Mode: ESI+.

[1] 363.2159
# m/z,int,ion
81.0704,209,C6H9+
93.0703,225,C7H9+
95.0859,251,C7H11+
105.0702,227,C8H9+
107.0858,252,C8H11+
119.0857,233,C9H11+
123.0806,197,C8H11O+
161.0959,242,C11H13O+
189.1272,262,C13H17O+
203.1430,999,C14H19O+
Which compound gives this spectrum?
Likely formula C21H30O5 ([M+H]+, ion C21H31O5+). (p = 0.81). tR 10.3 min.

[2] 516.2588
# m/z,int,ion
85.0653,316,C5H9O+
91.0547,215,C7H7+
105.0702,281,C8H9+
107.0858,492,C8H11+
119.0857,266,C9H11+
131.0858,289,C10H11+
159.1169,999,C12H15+
160.1201,533,
172.0882,243,C12H12O+•
187.1120,299,C13H15O+
Which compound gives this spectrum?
Ion formula C28H38NO8+; adduct and structure open. (p = 0.94). tR 10.3 min.

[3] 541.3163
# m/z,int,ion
93.0704,197,C7H9+
95.0861,210,C7H11+
105.0702,160,C8H9+
107.0859,216,C8H11+
121.1014,200,C9H13+
131.0857,139,C10H11+
149.0960,132,C10H13O+
159.1168,133,C12H15+
177.0911,221,C11H13O2+
541.3141,999,C32H45O7+ precursor
Best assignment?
Formula only (level 4): ion C32H45O7+; adduct uncertain. tR 10.9 min.

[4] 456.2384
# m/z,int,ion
93.0704,444,C7H9+
95.0496,538,C6H7O+
105.0703,337,C8H9+
107.0859,999,C8H11+
119.0858,384,C9H11+
133.1013,358,C10H13+
159.1168,298,C12H15+
161.1325,325,C12H17+
189.1275,333,C13H17O+
456.2390,332,C26H34NO6+ precursor
Which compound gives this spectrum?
Ion formula C26H34NO6+; adduct and structure open. (p = 0.97). tR 10.5 min.

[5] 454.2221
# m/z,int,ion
107.0859,831,C8H11+
149.0961,498,C10H13O+
152.0342,999,C7H6NO3+
159.1168,933,C12H15+
172.0882,741,C12H12O+•
187.1117,626,C13H15O+
317.1030,372,C17H17O6+
318.1072,942,
404.1852,459,C25H26NO4+
422.1955,451,C25H28NO5+
Best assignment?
Ion formula C26H32NO6+; adduct and structure open. (p = 0.98). tR 10.6 min.

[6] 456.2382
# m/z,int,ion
93.0703,316,C7H9+
105.0702,218,C8H9+
107.0858,999,C8H11+
119.0857,284,C9H11+
131.0855,204,C10H11+
133.1012,233,C10H13+
159.1167,203,C12H15+
161.1324,529,C12H17+
187.1116,138,C13H15O+
189.1273,655,C13H17O+
Annotation?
Ion formula C26H34NO6+; adduct and structure open. (p = 0.97). tR 10.1 min.

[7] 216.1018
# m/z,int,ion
145.0888,130,C10H11N+•
156.0568,142,C11H8O+•
157.0647,99,C11H9O+
160.1119,130,C11H14N+
161.0959,91,C11H13O+
171.0801,266,C12H11O+
173.0834,116,C11H11NO+•
174.0548,110,C10H8NO2+
201.0783,157,C12H11NO2+•
216.1018,999,C13H14NO2+ precursor
Identity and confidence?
Ion formula C13H14NO2+; adduct and structure open. (p = 0.99). tR 10.7 min.

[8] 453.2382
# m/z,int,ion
96.0448,264,C5H6NO+
107.0858,394,C8H11+
131.0855,261,C10H11+
159.1167,999,C12H15+
172.0881,826,C12H12O+•
187.1116,607,C13H15O+
202.1225,292,C13H16NO+
285.1239,202,C16H17N2O3+
345.1441,722,C18H21N2O5+
421.2118,224,C25H29N2O4+
What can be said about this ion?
Ion formula C26H33N2O5+; adduct and structure open. (p = 0.92). tR 10.5 min.

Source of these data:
Organism listed for the study: Streptomyces
MS platform: Q Exactive
Extract: methanol
Medium: MYM
Genotype: wild type
Study: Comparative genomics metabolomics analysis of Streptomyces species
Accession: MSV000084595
